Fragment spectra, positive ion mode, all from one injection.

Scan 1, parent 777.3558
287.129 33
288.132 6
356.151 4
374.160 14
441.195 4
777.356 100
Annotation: No confident match or formula. Observed at 2.4 min.

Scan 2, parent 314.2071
69.069 8 C5H9+
70.065 14 C4H8N+
72.081 14 C4H10N+
84.044 6 C4H6NO+
84.081 12 C5H10N+
86.096 29 C5H12N+
98.096 30 C6H12N+
110.071 7 C5H8N3+
112.112 45 C7H14N+
120.081 7 C8H10N+ (loss of C7H18N2O4)
141.139 7 C8H17N2+ (loss of C7H11NO4)
155.117 57 C8H15N2O+ (loss of C7H13NO3)
169.133 21 C9H17N2O+ (loss of C6H11NO3)
197.128 34 C10H17N2O2+ (loss of C5H11NO2)
198.132 6
201.123 100 C9H17N2O3+ (loss of C6H11NO)
202.127 10
314.208 38 C15H28N3O4+ (precursor)
Annotation: The ion is C15H28N3O4+. Observed at 2.7 min.

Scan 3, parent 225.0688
145.076 7 C9H9N2+ (loss of CH4O2S)
146.083 7
163.032 5 C8H7N2S+ (loss of C2H6O2)
164.040 28 C8H8N2S+•
165.048 4 C8H9N2S+ (loss of C2H4O2)
179.064 100 C9H11N2S+ (loss of CH2O2)
180.066 17
181.060 3
225.068 100 C10H13N2O2S+ (precursor)
Annotation: Ion C10H13N2O2S+, likely [M+H]+ of C10H12N2O2S; structure open. Observed at 2.7 min.

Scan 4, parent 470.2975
70.065 83 C4H8N+
72.081 6 C4H10N+
86.096 34 C5H12N+
127.087 25 C6H11N2O+
130.049 16 C5H8NO3+
147.076 36 C5H11N2O3+
155.081 22 C7H11N2O2+
169.134 35 C9H17N2O+
183.149 68 C10H19N2O+
184.151 8
197.128 9 C10H17N2O2+
211.145 18
260.160 11 C11H22N3O4+
302.171 18 C13H24N3O5+ (loss of C9H16N2O)
339.238 9 C17H31N4O3+ (loss of C5H9NO3)
357.213 12 C16H29N4O5+ (loss of C6H11NO)
367.233 16 C18H31N4O4+ (loss of C4H9NO2)
470.298 100 C22H40N5O6+ (precursor)
Annotation: Ion C22H40N5O6+, likely [M+H]+ of C22H39N5O6; structure open. Class: Polypeptides. Observed at 2.8 min.

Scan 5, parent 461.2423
70.065 43 C4H8N+
86.096 15 C5H12N+
101.071 5 C4H9N2O+
104.053 10 C4H10NS+
110.071 6 C5H8N3+
157.097 16 C7H13N2O2+
183.150 7
187.107 7 C8H15N2O3+
205.100 10
229.154 100 C11H21N2O3+
230.157 11
233.094 5
461.243 13 C20H37N4O6S+ (precursor)
Annotation: The ion is C20H37N4O6S+. Class: Carboxylic acids and derivatives. Observed at 2.8 min.

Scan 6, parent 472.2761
70.065 100 C4H8N+
72.081 9 C4H10N+
86.096 28 C5H12N+
127.087 47 C6H11N2O+
147.076 12 C5H11N2O3+
155.081 66 C7H11N2O2+
169.133 79 C9H17N2O+
183.148 24 C10H19N2O+
197.128 19 C10H17N2O2+
226.155 12 C11H20N3O2+
229.155 42 C11H21N2O3+
302.171 42 C13H24N3O5+ (loss of C8H14N2O2)
339.238 22 C17H31N4O3+ (loss of C4H7NO4)
359.191 9 C15H27N4O6+ (loss of C6H11NO)
367.234 38 C18H31N4O4+ (loss of C3H7NO3)
368.238 8
470.297 30
472.276 100 C21H38N5O7+ (precursor)
Annotation: Ion C21H38N5O7+, likely [M+H]+ of C21H37N5O7; structure open. Class: Polypeptides. Observed at 2.8 min.
Candidates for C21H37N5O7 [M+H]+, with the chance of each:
  CC(C)CC(N)C(=O)NCC(=O)N1CCCC1C(=O)NC(C(=O)NC(CO)C(=O)O)C(C)C (in silico) 0.08
  CCC(C)C(N)C(=O)NCC(=O)N1CCCC1C(=O)NC(C(=O)NC(CO)C(=O)O)C(C)C (in silico) 0.05
  something else 0.87

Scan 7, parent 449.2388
70.065 39 C4H8N+
72.081 6 C4H10N+
86.096 2
136.074 2
143.118 8 C7H15N2O+
171.112 3
182.081 2
279.133 100 C14H19N2O4+ (loss of C8H14N2O2)
280.136 15
449.239 3 C22H33N4O6+ (precursor)
Annotation: Ion C22H33N4O6+, likely [M+H]+ of C22H32N4O6; structure open. Class: Polypeptides. Observed at 2.8 min.

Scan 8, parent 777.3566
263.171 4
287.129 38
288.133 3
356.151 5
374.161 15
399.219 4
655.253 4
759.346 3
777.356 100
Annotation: Unknown. Observed at 2.9 min.

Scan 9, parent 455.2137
70.065 71 C4H8N+
84.044 16 C4H6NO+
84.080 7 C5H10N+
86.096 16 C5H12N+
110.071 11 C5H8N3+
120.081 8 C8H10N+
129.102 5 C6H13N2O+
169.134 10 C9H17N2O+
183.149 7 C10H19N2O+
195.076 6 C9H11N2O3+
197.128 6 C10H17N2O2+
215.139 100 C10H19N2O3+
216.142 12
217.118 12 C9H17N2O4+
226.117 6 C10H16N3O3+
229.154 8 C11H21N2O3+
Annotation: The ion is C20H31N4O8+. Observed at 2.9 min.

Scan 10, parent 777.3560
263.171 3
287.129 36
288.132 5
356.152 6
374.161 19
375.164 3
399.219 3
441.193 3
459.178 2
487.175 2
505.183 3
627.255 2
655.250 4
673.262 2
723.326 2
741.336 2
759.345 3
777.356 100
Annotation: No confident match or formula. Observed at 3.1 min.

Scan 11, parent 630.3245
70.065 17 C4H8N+
84.081 4 C5H10N+
120.080 7 C8H10N+
129.102 17 C6H13N2O+
130.050 7 C5H8NO3+
147.076 37 C5H11N2O3+
217.133 3
222.123 7 C11H16N3O2+
227.103 11
240.134 15 C11H18N3O3+
244.129 100 C10H18N3O4+
245.131 14
309.192 3
337.187 3
369.192 9 C20H25N4O3+
387.203 6 C20H27N4O4+
415.219 4
630.324 89 C30H44N7O8+ (precursor)
Annotation: Ion C30H44N7O8+, likely [M+H]+ of C30H43N7O8; structure open. Class: Polypeptides. Observed at 3.7 min.
Candidates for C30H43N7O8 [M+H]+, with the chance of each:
  NCCCCC(NC(=O)C1CCC(=O)N1)C(=O)NC(Cc1ccccc1)C(=O)N1CCCC1C(=O)NC(CCC(N)=O)C(=O)O (in silico) 0.23
  something else 0.77

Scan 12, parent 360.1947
70.065 92 C4H8N+
86.060 11 C4H8NO+
86.096 17 C5H12N+
98.060 15 C5H8NO+
104.053 30 C4H10NS+
116.070 8 C5H10NO2+
120.081 10 C8H10N+
131.081 14 C5H11N2O2+
169.076 23 C11H9N2+ (loss of C5H21NO4S)
181.097 8 C9H13N2O2+ (loss of C7H17NO2S)
201.106 11 C9H17N2OS+ (loss of C7H13NO3)
215.082 13
229.101 16 C10H17N2O2S+ (loss of C6H13NO2)
229.155 100 C11H21N2O3+ (loss of C5H9NOS)
230.158 11
290.158 7
352.203 11
360.195 74 C16H30N3O4S+ (precursor)
Annotation: Ion C16H30N3O4S+, likely [M+H]+ of C16H29N3O4S; structure open. Observed at 3.7 min.
Candidates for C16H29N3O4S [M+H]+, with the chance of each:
  Met-Pro-Ile, CCC(C)C(NC(=O)C1CCCN1C(=O)C(N)CCSC)C(=O)O 0.17
  Met-Pro-Leu, CSCCC(N)C(=O)N1CCCC1C(=O)NC(CC(C)C)C(=O)O 0.08
  something else 0.75

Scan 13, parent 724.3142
70.065 23 C4H8N+
120.080 23 C8H10N+
157.097 15 C7H13N2O2+
167.081 18 C8H11N2O2+
169.098 6 C8H13N2O2+
185.092 33 C8H13N2O3+
189.087 9
207.113 12 C11H15N2O2+
217.082 43 C8H13N2O5+
235.108 15 C12H15N2O3+
253.118 18
256.129 7 C11H18N3O4+
288.119 13
314.149 11 C17H20N3O3+
332.161 6 C18H18N7+
437.203 20 C20H29N4O7+
722.320 7
724.313 100 C31H46N7O13+ (precursor)
Annotation: Ion C31H46N7O13+, likely [M+H]+ of C31H45N7O13; structure open. Class: Polypeptides. Observed at 3.8 min.
Candidates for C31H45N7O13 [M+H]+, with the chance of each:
  CC(NC(=O)C(CC(=O)O)NC(=O)C(N)C(C)O)C(=O)N1CCCC1C(=O)NC(CO)C(=O)NC(Cc1ccccc1)C(=O)NC(CO)C(=O)O (in silico) 0.20
  something else 0.80

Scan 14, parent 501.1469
70.065 5 C4H8N+
74.005 4
84.044 4 C4H6NO+
103.054 5 C8H7+
120.080 100 C8H10N+
121.084 7
122.009 19
130.050 27 C5H8NO3+
131.049 7 C9H7O+
176.052 5 C10H10NS+
177.032 18 C5H9N2O3S+
208.009 7 C6H10NO3S2+
225.036 6
277.118 4 C14H17N2O4+
279.047 6
354.079 7
426.115 6
501.146 60 C20H29N4O7S2+ (precursor)
Annotation: Ion C20H29N4O7S2+, likely [M+H]+ of C20H28N4O7S2; structure open. Class: Polypeptides. Observed at 3.9 min.
Candidates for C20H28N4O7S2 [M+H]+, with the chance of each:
  CSSCC(NC(=O)CCC(NC(=O)C(N)Cc1ccccc1)C(=O)O)C(=O)NCC(=O)O (in silico) 0.13
  something else 0.87

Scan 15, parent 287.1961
70.064 12 C4H8N+
74.023 20 C2H4NO2+
82.065 68 C5H8N+
83.086 7 C6H11+
84.044 9 C4H6NO+
84.081 13 C5H10N+
86.096 9 C5H12N+
97.101 7 C7H13+ (loss of C7H14N2O4)
110.071 11
116.070 6 C5H10NO2+ (loss of C9H17NO2)
120.081 8 C8H10N+ (loss of C6H17NO4)
125.095 6 C8H13O+ (loss of C6H14N2O3)
128.070 20 C6H10NO2+ (loss of C8H17NO2)
142.122 8 C8H16NO+ (loss of C6H11NO3)
145.097 6 C6H13N2O2+ (loss of C8H14O2)
224.164 7 C13H22NO2+ (loss of CH5NO2)
269.186 16 C14H25N2O3+ (loss of H2O)
287.196 100 C14H27N2O4+ (precursor)
Annotation: Best ion formula, uncertain: C14H27N2O4+. Class: Carboxylic acids and derivatives. Observed at 3.9 min.

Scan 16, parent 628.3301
70.065 37 C4H8N+
127.086 15 C6H11N2O+
132.102 7 C6H14NO2+
141.102 7 C7H13N2O+
155.081 51 C7H11N2O2+
159.076 7 C6H11N2O3+
169.097 8 C8H13N2O2+
186.123 29 C8H16N3O2+
187.071 18 C7H11N2O4+
197.128 11 C10H17N2O2+
243.134 21 C11H19N2O4+
244.131 6 C11H14N7+
256.129 12 C11H18N3O4+
284.124 47 C12H18N3O5+
302.135 7
415.218 100 C18H31N4O7+
416.221 19
628.329 58 C27H46N7O10+ (precursor)
Annotation: Ion C27H46N7O10+, likely [M+H]+ of C27H45N7O10; structure open. Class: Carboxylic acids and derivatives. Observed at 4.0 min.

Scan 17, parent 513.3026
70.065 23 C4H8N+
72.080 10 C4H10N+
86.096 2
99.055 2
120.080 3
141.066 6 C6H9N2O2+
158.092 24 C6H12N3O2+
159.076 3
183.150 3
186.087 15 C7H12N3O3+
203.103 3
226.118 6 C10H16N3O3+
229.154 100 C11H21N2O3+
230.157 11
257.161 4 C11H21N4O3+
285.155 22 C12H21N4O4+
286.158 3
513.301 3 C23H41N6O7+ (precursor)
Annotation: Ion C23H41N6O7+, likely [M+H]+ of C23H40N6O7; structure open. Observed at 4.0 min.
Candidates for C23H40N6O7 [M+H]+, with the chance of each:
  CCC(C)C(NC(=O)C1CCCN1C(=O)C(NC(=O)C(C)NC(=O)C(N)CC(N)=O)C(C)C)C(=O)O (in silico) 0.10
  CC(C)CC(NC(=O)C1CCCN1C(=O)C(NC(=O)C(C)NC(=O)C(N)CC(N)=O)C(C)C)C(=O)O (in silico) 0.04
  something else 0.86

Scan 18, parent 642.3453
70.065 57 C4H8N+
86.096 8 C5H12N+
115.086 41 C5H11N2O+
118.086 18 C5H12NO2+
143.118 12 C7H15N2O+
198.124 41 C9H16N3O2+
226.118 99 C10H16N3O3+
227.121 11
229.119 8 C11H13N6+
230.114 7
241.082 8
258.108 14
355.161 24 C15H23N4O6+
357.177 19 C15H25N4O6+
472.239 82 C20H34N5O8+ (loss of C8H14N2O2)
473.242 18
525.266 11 C23H37N6O8+ (loss of C5H11NO2)
642.345 100 C28H48N7O10+ (precursor)
Annotation: Ion C28H48N7O10+, likely [M+H]+ of C28H47N7O10; structure open. Observed at 4.2 min.

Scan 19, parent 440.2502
70.065 100 C4H8N+
71.069 6
86.096 25 C5H12N+
98.060 12 C5H8NO+
126.055 9 C6H8NO2+
130.050 12 C5H8NO3+
147.076 24 C5H11N2O3+
169.133 11 C9H17N2O+
183.148 21 C10H19N2O+
211.144 34 C11H19N2O2+
217.120 8
229.154 71 C11H21N2O3+
230.158 5
244.129 86 C10H18N3O4+ (loss of C10H16N2O2)
245.132 9
326.207 35 C16H28N3O4+ (loss of C4H6N2O2)
327.210 6
440.249 29 C20H34N5O6+ (precursor)
Annotation: Ion C20H34N5O6+, likely [M+H]+ of C20H33N5O6; structure open. Class: Polypeptides. Observed at 4.3 min.
Candidates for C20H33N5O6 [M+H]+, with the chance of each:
  CC(C)C(NC(=O)C1CCCN1)C(=O)N1CCCC1C(=O)NC(CCC(N)=O)C(=O)O (in silico) 0.07
  CC(C)C(N)C(=O)N1CCCC1C(=O)N1CCCC1C(=O)NC(CCC(N)=O)C(=O)O (in silico) 0.03
  something else 0.90

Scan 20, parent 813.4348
70.065 9 C4H8N+
72.080 6 C4H10N+
183.149 32 C10H19N2O+
187.071 8 C7H11N2O4+
199.108 8 C9H15N2O3+
211.144 41 C11H19N2O2+
215.139 7 C10H19N2O3+
217.118 47 C9H17N2O4+
229.155 21 C11H21N2O3+
286.140 6
294.182 13 C15H24N3O3+
312.192 59
313.196 9
318.166 32
383.193 7
491.286 6 C25H39N4O6+
528.303 11 C24H42N5O8+
813.434 100 C36H61N8O13+ (precursor)
Annotation: Ion C36H61N8O13+, likely [M+H]+ of C36H60N8O13; structure open. Observed at 4.5 min.

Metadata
Organism: Burkholderia cenocepacia
MS platform: impact II
This injection: strain: J2315; method: positive mode, impact II; extract: C18 SPE; medium: M9 minimal medium
Dataset: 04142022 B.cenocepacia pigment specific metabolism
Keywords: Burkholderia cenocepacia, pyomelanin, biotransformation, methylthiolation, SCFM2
